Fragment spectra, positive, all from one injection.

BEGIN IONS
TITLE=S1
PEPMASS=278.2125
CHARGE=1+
57.0703 3
107.0733 2
149.0240 19
151.0635 54 C8H9NO2+•
166.0869 85 C9H12NO2+
278.2125 100 C17H28NO2+ (precursor)
END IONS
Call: [M+H]+ of 2-Ethylhexyl 4-(dimethylamino)benzoate (C17H27NO2); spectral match. CCCCC(CC)COC(=O)c1ccc(N(C)C)cc1 Alternative with the same formula: Terbucarb (CNC(=O)Oc1c(C(C)(C)C)cc(C)cc1C(C)(C)C). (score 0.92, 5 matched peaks). It comes off at 7.5 min.

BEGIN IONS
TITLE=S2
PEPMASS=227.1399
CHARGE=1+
55.0547 2
67.0545 1
68.0498 9 C4H6N+
69.0702 4
72.0445 3
81.0701 2
83.0859 1
86.0604 31 C4H8NO+
86.0967 53 C5H12N+
93.0705 2
95.0862 2
97.0651 2
107.0860 1
114.0554 15 C5H8NO2+
114.0918 6 C6H12NO+
135.1175 1
136.1123 4 C9H14N+ (C2H5NO3 lost)
143.0826 1
153.1390 4 C9H17N2+ (C2H2O3 lost)
181.1342 4 C10H17N2O+ (CH2O2 lost)
199.1446 7 C10H19N2O2+ (CO lost)
227.1401 100 C11H19N2O3+ (precursor)
END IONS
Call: [M+H]+ of C11H18N2O3. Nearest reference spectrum cyclo(L-Leu-L-4-Hyp), C1C(O)CN2C(=O)C(CC(C)C)NC(=O)C12; the fit is partial, so an isomer is as likely. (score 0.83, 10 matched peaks). It comes off at 7.5 min.

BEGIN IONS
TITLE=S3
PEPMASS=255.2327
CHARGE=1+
55.0547 47 C4H7+
57.0704 68 C4H9+
67.0546 27 C5H7+
69.0702 100 C5H9+
71.0858 38 C5H11+
81.0702 48 C6H9+
83.0858 67 C6H11+
93.0703 27 C7H9+
95.0859 51 C7H11+
97.0652 23 C6H9O+
97.1017 57 C7H13+
107.0859 28 C8H11+
109.1015 30 C8H13+
111.1171 20 C8H15+
121.1016 34
123.1173 20 C9H15+
135.1174 38 C10H15+
139.1120 19 C9H15O+
149.1331 31
219.2117 31 C16H27+ (2 H2O lost)
237.2221 19 C16H29O+ (H2O lost)
255.2331 29 C16H31O2+ (precursor)
END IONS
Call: Ion formula C16H31O2+; adduct and structure open. Estimated probability 1.00. It comes off at 7.5 min.

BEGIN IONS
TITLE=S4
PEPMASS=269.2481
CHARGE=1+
55.0547 42 C4H7+
57.0703 61 C4H9+
67.0546 22 C5H7+
69.0702 100 C5H9+
71.0858 43 C5H11+
81.0701 46 C6H9+
83.0857 64 C6H11+
85.1014 20 C6H13+
93.0703 25 C7H9+
95.0859 48 C7H11+
97.0650 15 C6H9O+
97.1016 54 C7H13+
107.0857 24 C8H11+
109.1014 26 C8H13+
111.1171 24 C8H15+
121.1013 26
135.1170 27 C10H15+
149.1332 19
163.1486 16
228.2332 21
233.2271 24 C17H29+ (2 H2O lost)
251.2379 14 C17H31O+ (H2O lost)
END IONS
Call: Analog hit: FA 14:1 | [M+H]+ | delta +42.0470 | +C3H6. Likely C17H32O2, observed as [M+H]+. Most simply C3H6 more (longer chain), position undetermined. It comes off at 7.5 min.

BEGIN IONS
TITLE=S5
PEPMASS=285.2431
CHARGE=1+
55.0547 35 C4H7+
57.0703 51 C4H9+
67.0545 41 C5H7+
69.0702 70 C5H9+
71.0494 17 C4H7O+
71.0858 23 C5H11+
81.0701 76 C6H9+
83.0857 77 C6H11+
85.0650 32 C5H9O+
95.0859 100 C7H11+
97.1015 48 C7H13+
99.0808 20 C6H11O+
109.1014 63 C8H13+
111.1170 21 C8H15+
123.1171 42 C9H15+
135.1169 17 C10H15+
137.1329 15 C10H17+
147.0813 14
149.1333 16 C11H17+
197.1324 14
221.2276 15
231.2115 16 C17H27+ (3 H2O lost)
END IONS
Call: Ion formula C17H33O3+; adduct and structure open. Estimated probability 1.00. It comes off at 7.5 min.

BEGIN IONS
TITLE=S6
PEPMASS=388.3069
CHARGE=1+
67.0545 13 C5H7+
69.0701 12 C5H9+
81.0701 18 C6H9+
83.0493 9 C5H7O+
83.0858 9 C6H11+
93.0702 11 C7H9+
95.0859 24 C7H11+
97.1015 6 C7H13+
107.0857 10 C8H11+
109.1015 12 C8H13+
110.0603 27
111.0443 35 C6H7O2+
121.1015 12
123.1171 5 C9H15+
135.1172 10 C10H15+
149.1331 6 C11H17+
251.2377 22 C17H31O+
261.2224 9 C18H29O+
279.2328 27 C18H31O2+
289.2169 22 C19H29O2+ (C2H13NO3 lost)
307.2278 72 C19H31O3+ (C2H11NO2 lost)
325.2387 100 C19H33O4+ (C2H9NO lost)
END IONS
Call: Ion formula C21H42NO5+; adduct and structure open. Estimated probability 1.00. It comes off at 7.5 min.

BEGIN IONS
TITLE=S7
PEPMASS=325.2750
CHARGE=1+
55.0183 19 C3H3O+
55.0547 23 C4H7+
57.0703 22 C4H9+
67.0545 68 C5H7+
69.0702 73 C5H9+
79.0545 20 C6H7+
81.0701 88 C6H9+
83.0493 28 C5H7O+
83.0857 30 C6H11+
93.0702 39 C7H9+
95.0859 100 C7H11+
97.0651 18 C6H9O+
107.0859 29 C8H11+
109.1015 56 C8H13+
111.0444 42
121.1015 35
123.1170 20 C9H15+
135.1170 28 C10H15+
139.1124 19 C9H15O+
251.2373 25
307.2276 24
307.2643 37 C20H35O2+ (H2O lost)
END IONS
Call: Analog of FA 18:2;O; mass difference +28.0313, +C2H4. Formula C20H36O3, [M+H]+. Most simply C2H4 more (chain two carbons longer, or two methyls), position undetermined. Treat the relationship as a lead only. It comes off at 7.5 min.

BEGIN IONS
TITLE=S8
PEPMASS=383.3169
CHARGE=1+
55.0547 31 C4H7+
57.0703 32 C4H9+
67.0545 51 C5H7+
69.0701 44 C5H9+
79.0544 19 C6H7+
81.0701 86 C6H9+
83.0858 36 C6H11+
85.0650 20 C5H9O+
93.0702 41 C7H9+
95.0858 100 C7H11+
97.1015 26 C7H13+
107.0858 30 C8H11+
109.1014 60 C8H13+
119.0857 16 C9H11+
121.1015 50
123.1171 30 C9H15+
133.1015 17 C10H13+
135.1170 38 C10H15+
149.1332 27 C11H17+
301.2532 17
319.2646 93
333.2798 15
END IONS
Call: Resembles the [M+H]+ spectrum of MG 18:3 (m/z 353.2686); the precursor differs by +C2H6. So [M+H]+ of C23H42O4. The link is tentative. It comes off at 7.6 min.

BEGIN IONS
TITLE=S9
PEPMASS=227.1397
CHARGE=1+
57.0702 1
68.0497 7 C4H6N+
69.0701 3
70.0653 2
72.0446 3
81.0701 1
86.0603 30 C4H8NO+
86.0966 51 C5H12N+
93.0702 1
95.0859 2
107.0858 1
109.1014 1
114.0553 13 C5H8NO2+
114.0917 6 C6H12NO+
136.1124 4 C9H14N+ (C2H5NO3 lost)
143.0822 1 C6H11N2O2+ (C5H8O lost)
153.1393 4 C9H17N2+ (C2H2O3 lost)
181.1342 4 C10H17N2O+ (CH2O2 lost)
199.1444 7 C10H19N2O2+ (CO lost)
209.1294 1
209.1543 1
227.1399 100 C11H19N2O3+ (precursor)
END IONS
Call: Tentative: cyclo(L-Leu-L-4-Hyp) (C11H18N2O3, [M+H]+), CC(C)CC1NC(=O)C2CC(O)CN2C1=O, or a close isomer. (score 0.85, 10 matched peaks). It comes off at 7.6 min.

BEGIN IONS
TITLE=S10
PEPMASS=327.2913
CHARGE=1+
55.0548 27 C4H7+
57.0340 13 C3H5O+
57.0704 53 C4H9+
67.0547 35 C5H7+
69.0703 56 C5H9+
71.0859 41 C5H11+
81.0703 85 C6H9+
83.0859 68 C6H11+
89.0602 41
93.0705 16 C7H9+
95.0861 100 C7H11+
97.1017 62 C7H13+
98.9847 22
107.0863 15 C8H11+
109.1017 58 C8H13+
111.1173 31 C8H15+
121.1016 18
123.1174 32 C9H15+
133.0863 14
135.1173 19 C10H15+
137.1333 15 C10H17+
141.1280 18 C9H17O+
END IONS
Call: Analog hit: MG 18:1 | [M+H-H2O]+ | delta -12.0000 | -C. That gives C20H39O3+. Treat the relationship as a lead only. It comes off at 7.6 min.

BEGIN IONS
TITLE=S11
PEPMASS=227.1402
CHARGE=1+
55.0548 2
57.0705 2
67.0546 2
68.0499 9 C4H6N+
69.0703 5
70.0655 2
71.0859 2
72.0447 3
81.0702 2
83.0860 2
86.0605 33 C4H8NO+
86.0969 58 C5H12N+
93.0702 2
95.0861 2
97.0653 2
114.0555 13 C5H8NO2+
114.0919 6 C6H12NO+
136.1127 5 C9H14N+ (C2H5NO3 lost)
153.1392 4 C9H17N2+ (C2H2O3 lost)
181.1344 5 C10H17N2O+ (CH2O2 lost)
199.1450 7 C10H19N2O2+ (CO lost)
227.1404 100 C11H19N2O3+ (precursor)
END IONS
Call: C11H18N2O3, [M+H]+: cyclo(L-Leu-L-4-Hyp) or an isomer (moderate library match). OC1CC2C(=O)NC(CC(C)C)C(=O)N2C1. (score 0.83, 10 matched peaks). It comes off at 7.7 min.

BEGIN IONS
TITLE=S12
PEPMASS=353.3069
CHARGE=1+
55.0548 20 C4H7+
57.0704 24 C4H9+
67.0546 25 C5H7+
69.0703 35 C5H9+
71.0859 11 C5H11+
79.0546 10 C6H7+
81.0702 44 C6H9+
83.0858 28 C6H11+
85.0652 13 C5H9O+
93.0704 18 C7H9+
95.0860 53 C7H11+
97.0654 12 C6H9O+
97.1017 19 C7H13+
107.0860 16 C8H11+
109.1015 33 C8H13+
121.1017 19
123.1172 17 C9H15+
135.1171 17 C10H15+
149.1332 12 C11H17+
163.1487 10 C12H19+
317.2848 13 C22H37O+ (2 H2O lost)
335.2961 100 C22H39O2+ (H2O lost)
END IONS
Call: Ion formula C22H41O3+; adduct and structure open. Estimated probability 0.99. It comes off at 7.7 min.

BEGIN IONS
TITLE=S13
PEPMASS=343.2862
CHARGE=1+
55.0547 14 C4H7+
57.0704 17 C4H9+
67.0546 57 C5H7+
69.0703 31 C5H9+
81.0702 81 C6H9+
83.0858 32 C6H11+
93.0705 16 C7H9+
95.0860 100 C7H11+
97.1017 21 C7H13+
107.0861 14 C8H11+
109.1017 58 C8H13+
121.1016 25
123.1173 34 C9H15+
135.1174 26 C10H15+
137.1330 20 C10H17+
149.1331 17 C11H17+
247.2427 23
257.2270 12
265.2533 19
275.2383 11
293.2487 33
307.2651 15
END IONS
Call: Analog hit: FA 18:1;O2 | [M+H]+ | delta +28.0313 | +C2H4. Likely C20H38O4, observed as [M+H]+. Probably C2H4 more (chain two carbons longer, or two methyls); the site is not known. The formula is firmer than the structure. It comes off at 7.7 min.

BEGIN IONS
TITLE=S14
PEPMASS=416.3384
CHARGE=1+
55.0547 8 C4H7+
67.0546 19 C5H7+
69.0702 15 C5H9+
79.0545 8 C6H7+
81.0701 33 C6H9+
83.0859 11 C6H11+
93.0703 13 C7H9+
95.0860 30 C7H11+
107.0859 12 C8H11+
109.1015 16 C8H13+
119.0860 22 C9H11+
120.0894 10
121.1013 14
123.1172 8 C9H15+
135.1172 15 C10H15+
289.2534 10 C20H33O+
307.2639 14 C20H35O2+
317.2490 36 C21H33O2+ (C2H13NO3 lost)
321.2801 8 C21H37O2+ (C2H9NO3 lost)
335.2597 100 C21H35O3+ (C2H11NO2 lost)
367.2856 14 C22H39O4+ (CH7NO lost)
375.2923 8
END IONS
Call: Likely formula C23H42O5 ([M+NH4]+, ion C23H46NO5+). Estimated probability 0.96. It comes off at 7.7 min.

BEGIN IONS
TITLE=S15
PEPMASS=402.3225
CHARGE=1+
55.0548 5 C4H7+
57.0703 5 C4H9+
67.0545 9 C5H7+
69.0702 10 C5H9+
79.0545 4 C6H7+
81.0701 16 C6H9+
83.0858 7 C6H11+
93.0703 7 C7H9+
95.0859 17 C7H11+
97.0652 9 C6H9O+
97.1016 6 C7H13+
107.0858 8 C8H11+
109.1016 11 C8H13+
113.0600 8 C6H9O2+
121.1014 10
125.0602 9 C7H9O2+
135.1169 7 C10H15+
251.2378 10 C17H31O+
293.2482 13 C19H33O2+
303.2329 25 C20H31O2+ (C2H13NO3 lost)
321.2438 100 C20H33O3+ (C2H11NO2 lost)
339.2543 44 C20H35O4+ (C2H9NO lost)
END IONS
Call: Likely formula C22H40O5 ([M+NH4]+, ion C22H44NO5+). Estimated probability 0.95. It comes off at 7.7 min.

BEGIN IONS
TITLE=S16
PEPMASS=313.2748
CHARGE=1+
55.0547 28 C4H7+
57.0703 37 C4H9+
67.0545 48 C5H7+
69.0702 70 C5H9+
71.0858 20 C5H11+
81.0701 83 C6H9+
83.0857 55 C6H11+
93.0703 23 C7H9+
95.0859 100 C7H11+
97.1015 47 C7H13+
107.0859 24 C8H11+
109.1015 60 C8H13+
111.1172 20 C8H15+
121.1014 23
123.1171 34 C9H15+
133.1017 20 C10H13+
135.1171 23 C10H15+
137.1329 19 C10H17+
149.1335 21 C11H17+
163.1488 21 C12H19+
245.2273 35 C18H29+ (CH8O3 lost)
263.2382 28 C18H31O+ (CH6O2 lost)
END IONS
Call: Ion formula C19H37O3+; adduct and structure open. Likely class: Fatty Acyls. Estimated probability 1.00. It comes off at 7.7 min.

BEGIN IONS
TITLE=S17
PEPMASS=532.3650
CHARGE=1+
57.0703 7 C4H9+
67.0546 5 C5H7+
81.0701 9 C6H9+
94.0654 7 C6H8N+
151.1121 6 C10H15O+
160.0759 5 C10H10NO+
202.1230 18 C13H16NO+
230.1182 6 C14H16NO2+
328.2285 27 C21H30NO2+
354.2077 50
356.2225 8 C22H30NO3+
372.2180 6 C22H30NO4+
390.2295 9 C22H32NO5+
450.3378 13 C30H44NO2+ (CH6O4 lost)
452.3539 5 C30H46NO2+ (CH4O4 lost)
468.3489 24 C30H46NO3+ (CH2O2 + H2O lost)
470.3639 14 C30H48NO3+ (CH2O3 lost)
478.3331 29 C31H44NO3+ (3 H2O lost)
486.3591 25 C30H48NO4+ (CH2O2 lost)
496.3434 89 C31H46NO4+ (2 H2O lost)
514.3540 100 C31H48NO5+ (H2O lost)
532.3652 16 C31H50NO6+ (precursor)
END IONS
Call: Tentative composition C31H50NO6+. Estimated probability 0.51. It comes off at 7.8 min.

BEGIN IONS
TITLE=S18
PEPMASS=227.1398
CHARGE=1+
55.0547 2
57.0704 2
68.0498 10 C4H6N+
69.0702 4
70.0654 2
72.0447 3
81.0701 2
83.0858 2
86.0604 36 C4H8NO+
86.0967 58 C5H12N+
93.0704 2
95.0860 2
97.0652 2
114.0554 14 C5H8NO2+
114.0918 8 C6H12NO+
136.1126 5 C9H14N+ (C2H5NO3 lost)
143.0820 2 C6H11N2O2+ (C5H8O lost)
153.1392 4 C9H17N2+ (C2H2O3 lost)
181.1345 5 C10H17N2O+ (CH2O2 lost)
199.1448 7 C10H19N2O2+ (CO lost)
209.1298 1
227.1401 100 C11H19N2O3+ (precursor)
END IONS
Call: [M+H]+ of C11H18N2O3. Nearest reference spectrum cyclo(L-Leu-L-4-Hyp), CC(C)CC1NC(=O)C2CC(O)CN2C1=O; the fit is partial, so an isomer is as likely. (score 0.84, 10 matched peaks). It comes off at 7.8 min.

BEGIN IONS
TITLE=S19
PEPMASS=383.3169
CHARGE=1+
55.0547 16 C4H7+
57.0704 18 C4H9+
67.0546 22 C5H7+
69.0702 23 C5H9+
71.0495 10
71.0859 10 C5H11+
79.0545 9 C6H7+
81.0702 36 C6H9+
83.0858 19 C6H11+
93.0703 20 C7H9+
95.0859 43 C7H11+
97.1016 14 C7H13+
107.0860 15 C8H11+
109.1015 28 C8H13+
121.1015 20
123.1170 13 C9H15+
135.1172 17 C10H15+
149.1330 9 C11H17+
319.2643 11
323.2961 15
333.2804 14 C22H37O2+ (CH6O2 lost)
351.2908 100 C22H39O3+ (CH4O lost)
END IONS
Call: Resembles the [M+H-H2O]+ spectrum of FA 18:1;O methyl ester (m/z 295.2632); the precursor differs by +C4H8O2. Ion formula C23H43O4+. The link is tentative. It comes off at 7.9 min.

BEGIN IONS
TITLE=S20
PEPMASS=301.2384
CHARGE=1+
55.0547 40 C4H7+
57.0703 31 C4H9+
67.0546 57 C5H7+
69.0702 88 C5H9+
71.0858 27 C5H11+
79.0544 29 C6H7+
81.0701 96 C6H9+
83.0858 81 C6H11+
93.0703 45 C7H9+
95.0859 100 C7H11+
97.0652 39 C6H9O+
97.1016 46 C7H13+
107.0858 47 C8H11+
109.1015 62 C8H13+
111.1173 28 C8H15+
121.1016 70
123.1171 46 C9H15+
135.1171 77 C10H15+
149.1331 51 C11H17+
205.1958 91
223.2066 64
301.2367 40 C17H33O4+ (precursor)
END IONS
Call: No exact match. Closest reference: MG 16:1 ([M+H]+ 329.2686), shifted by -28.0313 (-C2H4). Formula C17H32O4, [M+H]+. Probably C2H4 fewer (chain two carbons shorter); the site is not known. The scaffold is a hypothesis. It comes off at 7.9 min.

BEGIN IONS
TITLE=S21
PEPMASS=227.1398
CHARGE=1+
55.0547 2
57.0703 1
68.0497 8 C4H6N+
68.9690 1
69.0702 4
70.0654 2
72.0447 3
81.0702 1
83.0859 2
86.0603 34 C4H8NO+
86.0967 58 C5H12N+
93.0704 2
95.0858 2
97.0652 1
114.0553 14 C5H8NO2+
114.0917 6 C6H12NO+
136.1124 4 C9H14N+ (C2H5NO3 lost)
143.0824 1 C6H11N2O2+ (C5H8O lost)
153.1391 4 C9H17N2+ (C2H2O3 lost)
181.1341 5 C10H17N2O+ (CH2O2 lost)
199.1447 7 C10H19N2O2+ (CO lost)
227.1400 100 C11H19N2O3+ (precursor)
END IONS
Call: C11H18N2O3, [M+H]+: cyclo(L-Leu-L-4-Hyp) or an isomer (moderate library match). CC(C)CC1NC(=O)C2CC(O)CN2C1=O. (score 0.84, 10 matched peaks). It comes off at 7.9 min.

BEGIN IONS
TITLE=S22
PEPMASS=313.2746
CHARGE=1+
55.0546 41 C4H7+
57.0703 86 C4H9+
67.0545 43 C5H7+
69.0701 95 C5H9+
71.0857 42 C5H11+
81.0701 83 C6H9+
83.0857 96 C6H11+
85.0650 51 C5H9O+
95.0858 100 C7H11+
97.1015 74 C7H13+
99.0807 21 C6H11O+
109.1013 59 C8H13+
111.1170 35 C8H15+
121.1014 22
123.1170 34 C9H15+
137.1326 19 C10H17+
147.1174 16 C11H15+
149.1331 17 C11H17+
235.2424 17 C17H31+ (C2H6O3 lost)
245.2271 17 C18H29+ (CH8O3 lost)
263.2374 25 C18H31O+ (CH6O2 lost)
299.2588 33 C18H35O3+ (CH2 lost)
END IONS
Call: Ion formula C19H37O3+; adduct and structure open. Estimated probability 1.00. It comes off at 7.9 min.

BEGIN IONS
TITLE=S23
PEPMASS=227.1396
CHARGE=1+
55.0547 1
67.0544 1
68.0497 9 C4H6N+
69.0700 4
70.0653 2
72.0446 3 C3H6NO+
81.0700 2
83.0857 1
86.0602 33 C4H8NO+
86.0966 55 C5H12N+
93.0703 2
95.0859 2
97.0651 2
97.1015 1
114.0552 14 C5H8NO2+
114.0915 8 C6H12NO+
136.1123 4 C9H14N+ (C2H5NO3 lost)
149.1330 1
153.1389 4 C9H17N2+ (C2H2O3 lost)
181.1341 4 C10H17N2O+ (CH2O2 lost)
199.1445 8 C10H19N2O2+ (CO lost)
227.1398 100 C11H19N2O3+ (precursor)
END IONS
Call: C11H18N2O3, [M+H]+: cyclo(L-Leu-L-4-Hyp) or an isomer (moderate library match). CC(C)CC1NC(=O)C2CC(O)CN2C1=O. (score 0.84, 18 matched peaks). It comes off at 8.0 min.

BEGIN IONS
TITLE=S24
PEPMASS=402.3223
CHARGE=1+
55.0546 7 C4H7+
67.0545 16 C5H7+
69.0701 11 C5H9+
81.0701 25 C6H9+
83.0493 12 C5H7O+
83.0858 12 C6H11+
93.0701 13 C7H9+
95.0858 29 C7H11+
97.0654 7 C6H9O+
107.0857 11 C8H11+
109.1014 16 C8H13+
111.0443 39 C6H7O2+
121.1013 15
123.1173 7 C9H15+
135.1167 12 C10H15+
149.1322 7 C11H17+
265.2531 22 C18H33O+
275.2387 10
293.2481 37 C19H33O2+
303.2329 30 C20H31O2+ (C2H13NO3 lost)
321.2436 87 C20H33O3+ (C2H11NO2 lost)
339.2542 100 C20H35O4+ (C2H9NO lost)
END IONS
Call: Likely formula C22H40O5 ([M+NH4]+, ion C22H44NO5+). Estimated probability 0.98. It comes off at 8.0 min.

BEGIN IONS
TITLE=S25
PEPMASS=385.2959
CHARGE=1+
55.0547 15 C4H7+
57.0703 19 C4H9+
67.0545 40 C5H7+
69.0702 31 C5H9+
79.0544 15 C6H7+
81.0701 59 C6H9+
83.0494 23 C5H7O+
83.0857 24 C6H11+
93.0702 29 C7H9+
95.0859 69 C7H11+
97.1016 22 C7H13+
107.0857 25 C8H11+
109.1014 30 C8H13+
111.0443 69 C6H7O2+
121.1015 30
123.1169 17 C9H15+
135.1171 21 C10H15+
265.2530 32 C18H33O+
293.2487 44 C19H33O2+ (C3H8O3 lost)
303.2332 42 C20H31O2+ (C2H10O3 lost)
321.2438 100 C20H33O3+ (C2H8O2 lost)
339.2546 50 C20H35O4+ (C2H6O lost)
END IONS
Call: Ion formula C22H41O5+; adduct and structure open. Estimated probability 0.99. It comes off at 8.0 min.

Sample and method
Source: Labrenzia alba
Acquired on: Q Exactive Plus
Preparation in this study: Bacterial cultures extracted with ethyl acetate; Q Exactive Plus, electrospray positive mode.
Method: Q Exactive Plus, positive ESI
Material: bacterial culture extract from marine coral isolate
Extract: ethyl acetate
Dataset: 18 Bacterial Strains 03092020
Tags: marine, bacteria
